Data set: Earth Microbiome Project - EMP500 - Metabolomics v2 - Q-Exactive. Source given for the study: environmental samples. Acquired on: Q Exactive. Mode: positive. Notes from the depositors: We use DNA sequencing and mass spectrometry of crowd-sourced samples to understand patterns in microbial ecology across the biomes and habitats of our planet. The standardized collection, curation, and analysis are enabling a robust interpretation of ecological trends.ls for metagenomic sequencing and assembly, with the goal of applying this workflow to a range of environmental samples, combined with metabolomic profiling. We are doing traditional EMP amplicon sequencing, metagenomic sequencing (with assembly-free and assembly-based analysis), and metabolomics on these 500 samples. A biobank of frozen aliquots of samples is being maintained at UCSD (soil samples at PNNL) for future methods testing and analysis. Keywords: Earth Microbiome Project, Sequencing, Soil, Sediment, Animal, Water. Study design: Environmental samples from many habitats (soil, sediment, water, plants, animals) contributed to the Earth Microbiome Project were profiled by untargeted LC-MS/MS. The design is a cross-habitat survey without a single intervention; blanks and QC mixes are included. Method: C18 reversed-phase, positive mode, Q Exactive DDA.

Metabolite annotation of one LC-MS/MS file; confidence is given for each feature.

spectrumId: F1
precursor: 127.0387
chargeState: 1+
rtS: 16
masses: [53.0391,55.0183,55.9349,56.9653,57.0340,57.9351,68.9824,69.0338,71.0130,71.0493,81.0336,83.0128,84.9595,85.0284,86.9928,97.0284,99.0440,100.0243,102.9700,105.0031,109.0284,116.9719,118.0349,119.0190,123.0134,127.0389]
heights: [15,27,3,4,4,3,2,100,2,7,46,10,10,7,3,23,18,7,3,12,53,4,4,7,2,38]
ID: Level 3: related to the [M+H-H2O]+ ion of Monomethyl glutaric acid, COC(=O)CCCC(=O)O, with -H2 (-2.0157 Da). Ion formula C6H7O3+. The scaffold is a hypothesis.
Peak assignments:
- m/z 127.0389 C6H7O3+ precursor
- m/z 109.0284 C6H5O2+ (H2O lost)
- m/z 99.0440 C5H7O2+ (CO lost)
- m/z 97.0284 C5H5O2+ (CH2O lost)
- m/z 85.0284 C4H5O2+ (C2H2O lost)
- m/z 83.0128 C4H3O2+ (C2H4O lost)
- m/z 81.0336 C5H5O+ (CH2O2 lost)
- m/z 71.0493 C4H7O+ (C2O2 lost)
- m/z 71.0130 C3H3O2+ (C3H4O lost)
- m/z 69.0338 C4H5O+ (C2H2O2 lost)
- m/z 57.0340 C3H5O+ (C3H2O2 lost)
- m/z 55.0183 C3H3O+ (C3H4O2 lost)
- m/z 53.0391 C4H5+ (C2H2O3 lost)

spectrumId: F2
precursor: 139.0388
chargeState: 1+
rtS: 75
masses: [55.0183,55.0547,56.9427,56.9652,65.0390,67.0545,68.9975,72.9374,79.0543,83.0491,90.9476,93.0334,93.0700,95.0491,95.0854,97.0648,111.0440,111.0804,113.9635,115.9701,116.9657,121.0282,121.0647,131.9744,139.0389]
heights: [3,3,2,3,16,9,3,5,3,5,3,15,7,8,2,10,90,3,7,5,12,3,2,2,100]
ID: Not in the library, but it fragments like 2,3-Dihydroxybenzoic acid (O=C(O)c1cccc(O)c1O) offset by -15.9949 = -O. Formula C7H6O3, [M+H]+. The link is tentative.
Peak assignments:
- m/z 139.0389 C7H7O3+ precursor
- m/z 121.0282 C7H5O2+ (H2O lost)
- m/z 111.0440 C6H7O2+ (CO lost)
- m/z 95.0491 C6H7O+ (CO2 lost)
- m/z 93.0334 C6H5O+ (CH2O2 lost)
- m/z 65.0390 C5H5+ (C2H2O3 lost)

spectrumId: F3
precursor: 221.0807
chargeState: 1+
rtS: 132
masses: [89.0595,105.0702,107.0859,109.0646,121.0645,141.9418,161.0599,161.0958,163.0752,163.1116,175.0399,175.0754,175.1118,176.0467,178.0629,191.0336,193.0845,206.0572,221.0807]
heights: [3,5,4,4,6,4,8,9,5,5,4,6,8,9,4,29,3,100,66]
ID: Composition C12H13O4+; not identified further. (p = 1.00).
Peak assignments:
- m/z 221.0807 C12H13O4+ precursor
- m/z 206.0572 C11H10O4+•
- m/z 191.0336 C10H7O4+ (C2H6 lost)
- m/z 175.0754 C11H11O2+ (CH2O2 lost)
- m/z 163.0752 C10H11O2+ (C2H2O2 lost)
- m/z 161.0599 C10H9O2+ (C2H4O2 lost)
- m/z 121.0645 C8H9O+
- m/z 107.0859 C8H11+
- m/z 105.0702 C8H9+

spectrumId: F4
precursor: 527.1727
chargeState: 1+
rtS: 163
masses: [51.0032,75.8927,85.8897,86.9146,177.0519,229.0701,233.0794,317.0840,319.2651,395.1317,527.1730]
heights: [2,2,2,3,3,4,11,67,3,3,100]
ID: Ion C22H32NaO13+, likely [M+Na]+ of C22H32O13; structure open. Class: Organooxygen compounds. (p = 0.98).
Chance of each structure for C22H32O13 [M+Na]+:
- 15% CCC(=O)c1cc(OC)c(OC2OC(COC3OCC(O)(CO)C3O)C(O)C(O)C2O)c(OC)c1 (in silico)
- 4% COc1cc(C=CCO)cc(OC)c1OC1OC(COC2OCC(O)(CO)C2O)C(O)C(O)C1O
- 3% CCC(=O)c1cc(OC)c(OC2OC(COC3(O)COCC3(O)CO)C(O)C(O)C2O)c(OC)c1 (in silico)
- 78% none of these
Peak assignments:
- m/z 527.1730 C22H32NaO13+ precursor
- m/z 317.0840 C11H18NaO9+
- m/z 229.0701 C10H13O6+
- m/z 177.0519 C8H10NaO3+

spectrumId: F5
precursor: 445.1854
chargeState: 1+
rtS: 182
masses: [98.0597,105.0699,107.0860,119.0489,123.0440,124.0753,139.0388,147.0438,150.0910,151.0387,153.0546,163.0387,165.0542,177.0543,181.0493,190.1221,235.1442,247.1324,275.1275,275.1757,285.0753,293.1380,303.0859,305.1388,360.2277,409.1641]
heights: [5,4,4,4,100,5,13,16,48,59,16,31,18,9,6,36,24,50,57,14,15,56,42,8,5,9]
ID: Composition C24H29O8+; not identified further. Class: Flavonoids. (p = 0.97).
Peak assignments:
- m/z 409.1641 C24H25O6+ (2 H2O lost)
- m/z 305.1388 C17H21O5+
- m/z 303.0859 C16H15O6+
- m/z 293.1380 C16H21O5+
- m/z 285.0753 C16H13O5+
- m/z 275.1275 C16H19O4+
- m/z 247.1324 C15H19O3+
- m/z 181.0493 C9H9O4+
- m/z 177.0543 C10H9O3+
- m/z 165.0542 C9H9O3+
- m/z 163.0387 C9H7O3+
- m/z 153.0546 C8H9O3+
- m/z 151.0387 C8H7O3+
- m/z 147.0438 C9H7O2+
- m/z 139.0388 C7H7O3+
- m/z 123.0440 C7H7O2+
- m/z 119.0489 C8H7O+
- m/z 105.0699 C8H9+
